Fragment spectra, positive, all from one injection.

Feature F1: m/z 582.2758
+++ (over 30%): 137.1325 [C10H17+], 85.0290 [C4H5O2+], 81.0705 [C6H9+]
++ (10 to 30%): 249.0605 [C9H13O8+], 231.0501 [C9H11O7+], 184.0733 [C9H12O4+•], 145.0495 [C6H9O4+], 127.0392 [C6H7O3+], 109.0288 [C6H5O2+], 97.0289 [C5H5O2+], 69.0343 [C4H5O+]
+ (up to 10%): 167.0705 [C9H11O3+], 137.0598 [C8H9O2+], 105.0186 [C3H5O4+], 95.0860 [C7H11+], 87.0083 [C3H3O3+], 86.0971, 81.0342 [C5H5O+]
Result: The ion is C25H44NO14+. Estimated probability 1.00. CE 27.5.

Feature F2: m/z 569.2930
+++ (over 30%): 569.2933 [precursor]
+ (up to 10%): 483.2202 [C22H36NaO10+ loss of C5H10O], 481.2404 [C23H38NaO9+ loss of C4H8O2], 407.2408 [C21H36NaO6+], 259.0777, 203.0537 [C6H12NaO6+], 167.0703 [C9H11O3+], 161.0599 [C10H9O2+], 137.0601 [C8H9O2+], 133.1011 [C10H13+], 109.1021 [C8H13+], 105.0699 [C8H9+], 93.0707 [C7H9+], 91.0550 [C7H7+], 85.0293 [C4H5O2+], 81.0705 [C6H9+], 79.0548 [C6H7+], 67.0550 [C5H7+]
Result: Ion C27H46NaO11+, likely [M+Na]+ of C27H46O11; structure open. Estimated probability 0.94. CE 27.5.

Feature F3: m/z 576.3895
+++ (over 30%): 576.3890 [precursor], 558.3790 [C33H52NO6+ loss of H2O], 540.3680 [C33H50NO5+ loss of 2 H2O], 335.2579 [C21H35O3+], 298.1647 [C15H24NO5+], 150.1279 [C10H16N+], 107.0859 [C8H11+], 105.0703 [C8H9+], 95.0861 [C7H11+], 94.0657 [C6H8N+], 93.0704 [C7H9+], 91.0548 [C7H7+], 81.0705 [C6H9+], 79.0549 [C6H7+], 67.0550 [C5H7+]
++ (10 to 30%): 133.1013 [C10H13+], 109.1014 [C8H13+], 55.0551 [C4H7+]
Result: The ion is C33H54NO7+. Estimated probability 0.98. CE 27.5.

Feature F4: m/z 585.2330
+++ (over 30%): 369.1331 [C21H21O6+], 357.1334 [C20H21O6+], 341.1384 [C20H21O5+], 339.1228 [C20H19O5+], 329.1383 [C19H21O5+], 327.1227 [C19H19O5+], 309.1112, 295.0959 [C18H15O4+], 177.0547 [C10H9O3+], 175.0756 [C11H11O2+], 167.0704 [C9H11O3+]
++ (10 to 30%): 371.1482 [C21H23O6+], 325.1075 [C19H17O5+], 249.0913 [C17H13O2+], 153.0546 [C8H9O3+], 137.0599 [C8H9O2+], 121.0287 [C7H5O2+], 107.0495 [C7H7O+]
Result: Ion C31H37O11+, likely [M+H]+ of C31H36O11; structure open. Likely class: 2-arylbenzofuran flavonoids. Estimated probability 0.95. CE 27.5.
Ranked candidates for C31H36O11 [M+H]+: buddlenol B, COc1cc(C(O)C(CO)Oc2c(OC)cc(C3Oc4c(OC)cc(C=CCO)cc4C3CO)cc2OC)ccc1O: 0.44 | COc1cc(C2Oc3c(OC)cc(C=CCO)cc3C2CO)ccc1OC(CO)C(O)c1cc(OC)c(O)c(OC)c1: 0.08 | none of these: 0.48

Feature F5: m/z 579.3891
+++ (over 30%): 561.3778 [C33H53O7+ loss of H2O], 543.3677 [C33H51O6+ loss of 2 H2O], 335.2585 [C21H35O3+], 301.1647 [C15H25O6+], 283.1543 [C15H23O5+], 265.1439 [C15H21O4+], 145.1012 [C11H13+], 135.1168 [C10H15+], 121.1014 [C9H13+], 119.0858 [C9H11+], 109.1016 [C8H13+], 107.0859 [C8H11+], 95.0860 [C7H11+], 93.0704 [C7H9+], 91.0549 [C7H7+], 81.0705 [C6H9+], 79.0549 [C6H7+], 67.0550 [C5H7+]
Result: The ion is C33H55O8+. Estimated probability 0.97. CE 27.5.

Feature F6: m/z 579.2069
+++ (over 30%): 579.2072 [precursor], 167.0703 [C9H11O3+]
++ (10 to 30%): 417.1544 [C22H25O8+], 387.1436 [C21H23O7+], 181.0494 [C9H9O4+], 173.0598 [C11H9O2+]
+ (up to 10%): 235.0966 [C13H15O4+], 233.0809 [C13H13O4+], 205.0859 [C12H13O3+], 145.0646 [C10H9O+], 123.0443 [C7H7O2+], 117.0701 [C9H9+]
Result: The ion is C28H35O13+. Likely class: Lignan glycosides. Estimated probability 1.00. CE 27.5.

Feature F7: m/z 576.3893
+++ (over 30%): 576.3894 [precursor], 558.3785 [C33H52NO6+ loss of H2O], 540.3679 [C33H50NO5+ loss of 2 H2O], 335.2580 [C21H35O3+], 298.1648 [C15H24NO5+], 150.1277 [C10H16N+], 105.0703 [C8H9+], 95.0860 [C7H11+], 94.0658 [C6H8N+], 93.0704 [C7H9+], 91.0547 [C7H7+], 81.0705 [C6H9+], 79.0550 [C6H7+], 67.0550 [C5H7+]
++ (10 to 30%): 133.1013 [C10H13+], 109.1015 [C8H13+], 107.0858 [C8H11+], 55.0551 [C4H7+]
Result: The ion is C33H54NO7+. Estimated probability 0.98. CE 27.5.

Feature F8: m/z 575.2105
+++ (over 30%): 575.2097 [precursor]
++ (10 to 30%): 216.0756 [C11H13NaO3+•]
+ (up to 10%): 365.1354 [C20H22NaO5+], 217.0839 [C11H14NaO3+], 203.0526 [C6H12NaO6+], 201.0530 [C10H10NaO3+], 201.0364 [C6H10NaO6+], 193.0863 [C11H13O3+], 185.0424 [C6H10NaO5+], 163.0390 [C9H7O3+], 147.0441 [C9H7O2+], 145.0288 [C9H5O2+], 137.0599 [C8H9O2+], 135.0441 [C8H7O2+], 113.0215 [C3H6NaO3+], 95.0109 [C3H4NaO2+], 85.0290 [C4H5O2+], 81.0706 [C6H9+]
Result: Ion C27H36NaO12+, likely [M+Na]+ of C27H36O12; structure open. Estimated probability 0.98. CE 27.5.
Ranked candidates for C27H36O12 [M+Na]+: C=CCc1cc(OC)c(OC(CO)C(OC2OC(CO)C(O)C(O)C2O)c2ccc(O)c(OC)c2)c(OC)c1 (in silico): 0.18 | C=CCc1cc(OC)c(OC(C)C(OC2OC(CO)C(O)C(O)C2O)c2cc(O)c(O)c(OC)c2)c(OC)c1 (in silico): 0.04 | none of these: 0.78

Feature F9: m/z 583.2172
+++ (over 30%): 583.2164 [precursor], 167.0703 [C9H11O3+], 137.0597 [C8H9O2+]
++ (10 to 30%): 565.2073 [C31H33O10+ loss of H2O], 459.1646 [C24H27O9+], 329.1021 [C18H17O6+], 235.0962 [C13H15O4+], 207.0648 [C11H11O4+], 205.0858 [C12H13O3+], 181.0498 [C9H9O4+], 173.0598 [C11H9O2+], 161.0597 [C10H9O2+], 151.0390 [C8H7O3+], 145.0648 [C10H9O+], 117.0702 [C9H9+], 115.0544 [C9H7+], 107.0494 [C7H7O+], 105.0704 [C8H9+]
Result: The ion is C31H35O11+. Estimated probability 1.00. CE 27.5.

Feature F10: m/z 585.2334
+++ (over 30%): 359.1488 [C20H23O6+], 167.0704 [C9H11O3+]
++ (10 to 30%): 327.1226 [C19H19O5+], 253.0858 [C16H13O3+], 153.0547 [C8H9O3+], 151.0390 [C8H7O3+]
+ (up to 10%): 371.1501 [C21H23O6+], 313.1070 [C18H17O5+], 309.1120 [C19H17O4+], 299.1276 [C18H19O4+], 283.0960 [C17H15O4+], 253.1219 [C17H17O2+], 240.0784, 125.0599 [C7H9O2+], 121.0287 [C7H5O2+], 111.0444 [C6H7O2+], 110.0367, 65.0394 [C5H5+]
Result: Best ion formula, uncertain: C31H37O11+. Estimated probability 0.81. CE 27.5.

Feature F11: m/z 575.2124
+++ (over 30%): 163.0390 [C9H7O3+]
++ (10 to 30%): 145.0284 [C9H5O2+], 135.0441 [C8H7O2+]
+ (up to 10%): 325.0918 [C15H17O8+], 117.0338 [C8H5O+], 89.0392 [C7H5+]
Result: The ion is C29H35O12+. Estimated probability 0.94. CE 27.5.

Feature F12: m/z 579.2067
+++ (over 30%): 579.2067 [precursor], 167.0703 [C9H11O3+]
++ (10 to 30%): 387.1439 [C21H23O7+], 181.0495 [C9H9O4+], 173.0598 [C11H9O2+]
+ (up to 10%): 417.1544 [C22H25O8+], 235.0963, 233.0807 [C13H13O4+], 205.0859 [C12H13O3+], 145.0648 [C10H9O+], 123.0442 [C7H7O2+], 117.0702 [C9H9+], 85.0290
Result: The ion is C28H35O13+. Likely class: Lignan glycosides. Estimated probability 1.00. CE 27.5.

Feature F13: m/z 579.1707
+++ (over 30%): 287.0549 [C15H11O6+], 167.0703
++ (10 to 30%): 85.0290 [C4H5O2+], 71.0499 [C4H7O+]
+ (up to 10%): 433.1122 [C21H21O10+], 417.1533, 397.0915, 387.1440, 181.0494, 173.0598, 145.0648, 129.0547 [C6H9O3+], 121.0287 [C7H5O2+], 111.0445 [C6H7O2+], 83.0499 [C5H7O+], 75.0447 [C3H7O2+], 57.0343 [C3H5O+]
Result: [M+H]+ of C27H30O14. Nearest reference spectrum Kaempferitrin, CC1OC(Oc2cc(O)c3c(=O)c(OC4OC(C)C(O)C(O)C4O)c(-c4ccc(O)cc4)oc3c2)C(O)C(O)C1O; the fit is partial, so an isomer is as likely. (Phenylpropanoids and polyketides > Flavonoids). CE 27.5.

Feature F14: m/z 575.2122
+++ (over 30%): 163.0390 [C9H7O3+]
++ (10 to 30%): 145.0284 [C9H5O2+], 135.0442 [C8H7O2+]
+ (up to 10%): 325.0915 [C15H17O8+], 117.0337 [C8H5O+], 89.0390
Result: The ion is C29H35O12+. Estimated probability 0.94. CE 27.5.

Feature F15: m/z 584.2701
+++ (over 30%): 167.0703 [C9H11O3+]
++ (10 to 30%): 211.0965 [C11H15O4+]
+ (up to 10%): 193.0860 [C11H13O3+]
Result: Ion C28H42NO12+, likely [M+NH4]+ of C28H38O12; structure open. Estimated probability 0.95. CE 27.5.

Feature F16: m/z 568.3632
+++ (over 30%): 123.1170 [C9H15+], 81.0706 [C6H9+]
++ (10 to 30%): 204.1873 [C15H24+•], 203.1795 [C15H23+]
+ (up to 10%): 365.2120 [C24H29O3+], 337.2160, 189.1639 [C14H21+], 161.1326 [C12H17+], 147.1168 [C11H15+], 133.1015 [C10H13+], 119.0858 [C9H11+], 109.1015 [C8H13+], 107.0857, 105.0703 [C8H9+], 95.0861 [C7H11+], 93.0703, 79.0548 [C6H7+], 67.0551 [C5H7+]
Result: Ion C34H50NO6+, likely [M+NH4]+ of C34H46O6; structure open. Estimated probability 0.97. CE 27.5.

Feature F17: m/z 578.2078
+++ (over 30%): 145.0496 [C6H9O4+], 127.0391 [C6H7O3+], 85.0290 [C4H5O2+]
++ (10 to 30%): 249.0606 [C9H13O8+], 231.0500 [C9H11O7+], 159.0290 [C6H7O5+], 109.0288 [C6H5O2+], 105.0186 [C3H5O4+], 99.0446 [C5H7O2+], 97.0289 [C5H5O2+], 87.0082 [C3H3O3+], 81.0342 [C5H5O+], 69.0343 [C4H5O+], 55.0188 [C3H3O+]
+ (up to 10%): 217.0862 [C13H13O3+], 129.0183 [C5H5O4+], 73.0292 [C3H5O2+], 57.0344 [C3H5O+]
Result: Ion C24H36NO15+, likely [M+NH4]+ of C24H32O15; structure open. Estimated probability 0.98. CE 27.5.

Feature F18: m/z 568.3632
+++ (over 30%): 123.1171 [C9H15+], 81.0706 [C6H9+]
++ (10 to 30%): 203.1796 [C15H23+], 105.0703 [C8H9+]
+ (up to 10%): 365.2110 [C24H29O3+], 204.1874, 161.1325 [C12H17+], 147.1169 [C11H15+], 133.1013 [C10H13+], 121.1015, 119.0858 [C9H11+], 109.1015 [C8H13+], 107.0860 [C8H11+], 95.0861 [C7H11+], 93.0704, 79.0548, 67.0550 [C5H7+], 57.0708
Result: Ion C34H50NO6+, likely [M+NH4]+ of C34H46O6; structure open. Estimated probability 0.97. CE 27.5.

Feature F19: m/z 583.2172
+++ (over 30%): 583.2156 [precursor], 167.0703 [C9H11O3+], 137.0597 [C8H9O2+]
++ (10 to 30%): 565.2057 [C31H33O10+ loss of H2O], 553.2072 [C30H33O10+ loss of CH2O], 459.1649 [C24H27O9+], 329.1018 [C18H17O6+], 235.0962 [C13H15O4+], 207.0651 [C11H11O4+], 205.0857 [C12H13O3+], 181.0493 [C9H9O4+], 173.0597 [C11H9O2+], 161.0596 [C10H9O2+], 151.0392 [C8H7O3+], 145.0647 [C10H9O+], 117.0701 [C9H9+], 115.0544 [C9H7+], 107.0494 [C7H7O+]
Result: Ion C31H35O11+, likely [M+H]+ of C31H34O11; structure open. Estimated probability 0.87. CE 27.5.

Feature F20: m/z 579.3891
+++ (over 30%): 561.3778 [C33H53O7+ loss of H2O], 543.3677 [C33H51O6+ loss of 2 H2O], 335.2585 [C21H35O3+], 301.1647 [C15H25O6+], 283.1543 [C15H23O5+], 265.1439 [C15H21O4+], 145.1012 [C11H13+], 135.1168 [C10H15+], 121.1014 [C9H13+], 119.0858 [C9H11+], 109.1016 [C8H13+], 107.0859 [C8H11+], 95.0860 [C7H11+], 93.0704 [C7H9+], 91.0549 [C7H7+], 81.0705 [C6H9+], 79.0549 [C6H7+], 67.0550 [C5H7+]
Result: The ion is C33H55O8+. Estimated probability 0.97. CE 27.5.

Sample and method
Source given for the study: Michelia maudiae
Instrument: Q Exactive
Project: Reference metabolome of Michelia maudiae, several tissues, redundant spectra removed
